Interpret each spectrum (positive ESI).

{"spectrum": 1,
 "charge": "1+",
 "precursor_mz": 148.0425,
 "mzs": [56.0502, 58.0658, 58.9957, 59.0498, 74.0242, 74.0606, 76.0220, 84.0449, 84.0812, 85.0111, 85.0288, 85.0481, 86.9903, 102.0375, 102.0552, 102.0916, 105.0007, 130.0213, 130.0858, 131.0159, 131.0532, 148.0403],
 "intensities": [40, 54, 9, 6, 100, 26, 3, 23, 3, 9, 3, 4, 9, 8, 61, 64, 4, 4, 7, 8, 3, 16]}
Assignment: The ion is C5H10NO2S+. Class: Carboxylic acids and derivatives. Estimated probability 0.94. RT 78 s.
Peaks: m/z 56.0502 C3H6N+ (C2H4O2S lost); m/z 58.0658 C3H8N+ (C2H2O2S lost); m/z 58.9957 C2H3S+ (C3H7NO2 lost); m/z 59.0498 C3H7O+ (C2H3NOS lost); m/z 74.0242 C2H4NO2+ (C3H6S lost); m/z 74.0606 C3H8NO+ (C2H2OS lost); m/z 84.0449 C4H6NO+ (CH4OS lost); m/z 85.0111 C4H5S+ (CH5NO2 lost); m/z 86.9903 C3H3OS+ (C2H7NO lost); m/z 102.0375 C4H8NS+ (CH2O2 lost); m/z 102.0552 C4H8NO2+ (CH2S lost); m/z 105.0007 C3H5O2S+ (C2H5N lost); m/z 131.0159 C5H7O2S+ (NH3 lost)
Possible structures (probability): Methionine sulfoxide, C[S+]([O-])CCC(N)C(=O)O as [M+H-H2O]+ 0.13; S-Vinylcysteine, C=CSCC(N)C(=O)O as [M+H]+ 0.03; something else 0.84

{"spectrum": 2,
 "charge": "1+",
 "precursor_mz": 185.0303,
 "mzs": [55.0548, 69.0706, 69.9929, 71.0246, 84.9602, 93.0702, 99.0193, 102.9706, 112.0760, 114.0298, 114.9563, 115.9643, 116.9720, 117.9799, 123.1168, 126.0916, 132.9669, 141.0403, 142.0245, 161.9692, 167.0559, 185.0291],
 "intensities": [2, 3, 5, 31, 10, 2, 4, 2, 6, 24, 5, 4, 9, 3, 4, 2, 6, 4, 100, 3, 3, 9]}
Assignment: Ion C5H5N4O4+, likely [M+H]+ of C5H4N4O4; structure open. Class: Imidazopyrimidines. Estimated probability 0.96. RT 78 s.
Peaks: m/z 69.9929 C2NO2+; m/z 71.0246 C2H3N2O+; m/z 114.0298 C3H4N3O2+ (C2HNO2 lost); m/z 142.0245 C4H4N3O3+ (HNCO lost); m/z 185.0291 precursor
Possible structures for C5H4N4O4 [M+H]+ (probability): 5-Hydroxyisourate, O=C1N=C(O)C2(O)NC(O)=NC2=N1 0.36; 1,3,6,8-Tetraazaspiro[4.4]nonane-2,4,7,9-tetrone, O=C1NC(=O)C2(N1)NC(=O)NC2=O 0.22; 4-hydroxy-3,9-dihydropurine-2,6,8-trione, O=C1N=C2C(=O)NC(=O)NC2(O)N1 0.10; O=C1NC(=O)C23NC(=O)NC2(N1)O3 0.07; 8,8-dihydroxy-3H-purine-2,6-dione, O=c1[nH]c(=O)c2c([nH]1)=NC(O)(O)N=2 0.07; something else 0.18

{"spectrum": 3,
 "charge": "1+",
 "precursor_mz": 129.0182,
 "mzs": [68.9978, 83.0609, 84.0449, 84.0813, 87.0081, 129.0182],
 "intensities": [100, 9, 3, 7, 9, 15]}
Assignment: The ion is C5H5O4+. This ion alone may not settle the call. Estimated probability 0.98. RT 79 s.
Peaks: m/z 68.9978 C3HO2+ (C2H4O2 lost); m/z 87.0081 C3H3O3+ (C2H2O lost); m/z 129.0182 precursor

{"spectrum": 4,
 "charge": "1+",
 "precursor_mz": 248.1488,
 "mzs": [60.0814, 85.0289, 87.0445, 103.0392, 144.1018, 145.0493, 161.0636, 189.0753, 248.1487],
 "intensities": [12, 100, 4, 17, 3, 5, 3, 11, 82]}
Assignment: [M+H]+ of CAR 4:0;O, C11H21NO5; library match, given at the level the spectrum supports. Belongs to acylcarnitine. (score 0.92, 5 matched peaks). RT 79 s.
Peaks: m/z 60.0814 C3H10N+; m/z 85.0289 C4H5O2+; m/z 103.0392 C4H7O3+; m/z 144.1018 C7H14NO2+; m/z 189.0753 C8H13O5+ (C3H9N lost); m/z 248.1487 precursor

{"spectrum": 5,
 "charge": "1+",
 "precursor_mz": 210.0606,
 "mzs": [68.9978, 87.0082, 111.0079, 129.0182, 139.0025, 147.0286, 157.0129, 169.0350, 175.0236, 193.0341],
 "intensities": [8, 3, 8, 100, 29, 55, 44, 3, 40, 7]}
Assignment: [M+NH4]+ of Citric acid (C6H8O7); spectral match. O=C(O)CC(O)(CC(=O)O)C(=O)O. (Organic acids and derivatives > Carboxylic acids and derivatives). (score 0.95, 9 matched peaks). RT 80 s.
Peaks: m/z 68.9978 C3HO2+; m/z 87.0082 C3H3O3+; m/z 111.0079 C5H3O3+ (CH9NO4 lost); m/z 129.0182 C5H5O4+ (CH7NO3 lost); m/z 147.0286 C5H7O5+ (CH5NO2 lost); m/z 157.0129 C6H5O5+ (2 H2O + NH3 lost); m/z 175.0236 C6H7O6+ (H2O + NH3 lost); m/z 193.0341 C6H9O7+ (NH3 lost)

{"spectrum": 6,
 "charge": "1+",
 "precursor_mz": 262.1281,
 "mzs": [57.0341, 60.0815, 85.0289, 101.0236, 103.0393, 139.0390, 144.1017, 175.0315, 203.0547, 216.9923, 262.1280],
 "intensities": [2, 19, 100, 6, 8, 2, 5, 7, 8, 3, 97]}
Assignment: C11H19NO6, seen as [M+H]+: CAR 4:1;O2. Compound class: acylcarnitine. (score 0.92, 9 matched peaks). RT 80 s.
Peaks: m/z 57.0341 C3H5O+; m/z 60.0815 C3H10N+; m/z 85.0289 C4H5O2+; m/z 101.0236 C4H5O3+; m/z 103.0393 C4H7O3+; m/z 144.1017 C7H14NO2+; m/z 203.0547 C8H11O6+ (C3H9N lost); m/z 262.1280 precursor

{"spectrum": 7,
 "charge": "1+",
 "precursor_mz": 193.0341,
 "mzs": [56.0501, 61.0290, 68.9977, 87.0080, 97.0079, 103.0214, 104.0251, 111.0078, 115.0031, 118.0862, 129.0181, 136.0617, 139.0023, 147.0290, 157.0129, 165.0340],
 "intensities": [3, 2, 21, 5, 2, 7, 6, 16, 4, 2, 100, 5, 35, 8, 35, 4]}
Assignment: [M+H]+ of Citric acid (C6H8O7); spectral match. O=C(O)CC(O)(CC(=O)O)C(=O)O. (Organic acids and derivatives > Carboxylic acids and derivatives). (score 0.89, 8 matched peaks). RT 81 s.
Peaks: m/z 68.9977 C3HO2+; m/z 87.0080 C3H3O3+; m/z 111.0078 C5H3O3+ (CH6O4 lost); m/z 115.0031 C4H3O4+ (C2H6O3 lost); m/z 129.0181 C5H5O4+ (CH2O2 + H2O lost); m/z 147.0290 C5H7O5+ (CH2O2 lost); m/z 157.0129 C6H5O5+ (2 H2O lost)

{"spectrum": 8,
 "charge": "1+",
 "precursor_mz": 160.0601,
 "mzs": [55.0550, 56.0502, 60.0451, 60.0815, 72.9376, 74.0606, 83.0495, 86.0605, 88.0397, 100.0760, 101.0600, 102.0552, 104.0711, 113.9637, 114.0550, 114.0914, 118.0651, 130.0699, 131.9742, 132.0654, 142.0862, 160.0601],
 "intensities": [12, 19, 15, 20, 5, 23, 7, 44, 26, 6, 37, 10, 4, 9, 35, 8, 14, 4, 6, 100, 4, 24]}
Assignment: The ion is C6H10NO4+. Class: Carboxylic acids and derivatives. May be an in-source fragment. Estimated probability 0.99. RT 82 s.
Peaks: m/z 55.0550 C4H7+; m/z 56.0502 C3H6N+; m/z 60.0451 C2H6NO+; m/z 60.0815 C3H10N+ (C3O4 lost); m/z 74.0606 C3H8NO+ (C3H2O3 lost); m/z 83.0495 C5H7O+ (CH3NO3 lost); m/z 86.0605 C4H8NO+ (C2H2O3 lost); m/z 88.0397 C3H6NO2+ (C3H4O2 lost); m/z 101.0600 C5H9O2+ (CHNO2 lost); m/z 102.0552 C4H8NO2+ (C2H2O2 lost); m/z 114.0550 C5H8NO2+ (CH2O2 lost); m/z 132.0654 C5H10NO3+ (CO lost); m/z 160.0601 precursor

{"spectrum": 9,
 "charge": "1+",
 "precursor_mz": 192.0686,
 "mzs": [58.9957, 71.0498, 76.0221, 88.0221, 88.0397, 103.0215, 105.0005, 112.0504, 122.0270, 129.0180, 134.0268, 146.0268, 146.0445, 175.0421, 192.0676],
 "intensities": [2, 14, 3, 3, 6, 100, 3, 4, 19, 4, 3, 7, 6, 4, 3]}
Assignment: Ion C7H14NO3S+, likely [M+H]+ of C7H13NO3S; structure open. Class: Carboxylic acids and derivatives. Estimated probability 0.99. RT 82 s.
Peaks: m/z 71.0498 C4H7O+; m/z 88.0397 C3H6NO2+; m/z 103.0215 C4H7OS+ (C3H7NO2 lost); m/z 122.0270 C3H8NO2S+ (C4H6O lost); m/z 146.0268 C5H8NO2S+ (C2H6O lost); m/z 175.0421 C7H11O3S+ (NH3 lost); m/z 192.0676 precursor
Possible structures for C7H13NO3S [M+H]+ (probability): CC(=O)CCSCC(N)C(=O)O (in silico) 0.18; 2-(4-hydroxybut-2-enylamino)-3-sulfanylpropanoic acid, O=C(O)C(CS)NCC=CCO 0.06; 2-amino-3-(4-oxobutan-2-ylsulfanyl)propanoic acid, CC(CC=O)SCC(N)C(=O)O 0.04; something else 0.72

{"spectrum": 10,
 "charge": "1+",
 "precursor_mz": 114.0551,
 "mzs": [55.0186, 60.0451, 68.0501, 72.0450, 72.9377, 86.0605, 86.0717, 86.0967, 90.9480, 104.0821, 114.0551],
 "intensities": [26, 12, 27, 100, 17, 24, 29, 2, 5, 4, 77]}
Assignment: The ion is C5H8NO2+. Estimated probability 1.00. RT 83 s.
Peaks: m/z 55.0186 C3H3O+ (C2H5NO lost); m/z 60.0451 C2H6NO+ (C3H2O lost); m/z 68.0501 C4H6N+ (CH2O2 lost); m/z 72.0450 C3H6NO+ (C2H2O lost); m/z 86.0605 C4H8NO+ (CO lost); m/z 114.0551 precursor
Possible structures (probability): N-formyl-N-methylprop-2-enamide, C=CC(=O)N(C)C=O as [M+H]+ 0.06; N-Acetyl-beta-alanine, CC(=O)NCCC(=O)O as [M+H-H2O]+ 0.05; N-ethenyl-N-formylacetamide, C=CN(C=O)C(C)=O as [M+H]+ 0.03; Glutarimide, O=C1CCCC(=O)N1 as [M+H]+ 0.03; something else 0.83

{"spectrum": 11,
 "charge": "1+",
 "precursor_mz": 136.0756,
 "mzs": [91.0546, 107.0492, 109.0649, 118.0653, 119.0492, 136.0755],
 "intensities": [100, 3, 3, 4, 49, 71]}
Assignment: The ion is C8H10NO+. May be an in-source fragment. Estimated probability 1.00. RT 84 s.
Peaks: m/z 91.0546 C7H7+ (CH3NO lost); m/z 118.0653 C8H8N+ (H2O lost); m/z 119.0492 C8H7O+ (NH3 lost); m/z 136.0755 precursor

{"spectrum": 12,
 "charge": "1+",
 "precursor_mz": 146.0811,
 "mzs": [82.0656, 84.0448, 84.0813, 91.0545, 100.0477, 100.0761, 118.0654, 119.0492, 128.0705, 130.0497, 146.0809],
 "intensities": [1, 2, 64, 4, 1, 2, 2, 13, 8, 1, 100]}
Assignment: Ion C6H12NO3+, likely [M+H]+ of C6H11NO3; structure open. Estimated probability 0.82. RT 85 s.
Peaks: m/z 84.0813 C5H10N+ (CH2O3 lost); m/z 128.0705 C6H10NO2+ (H2O lost); m/z 146.0809 precursor

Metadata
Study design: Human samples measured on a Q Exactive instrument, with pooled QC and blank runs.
Run details: run type: pooled QC; method: Q Exactive
Study: data grenoble-08-06-2020-blabla
Accession: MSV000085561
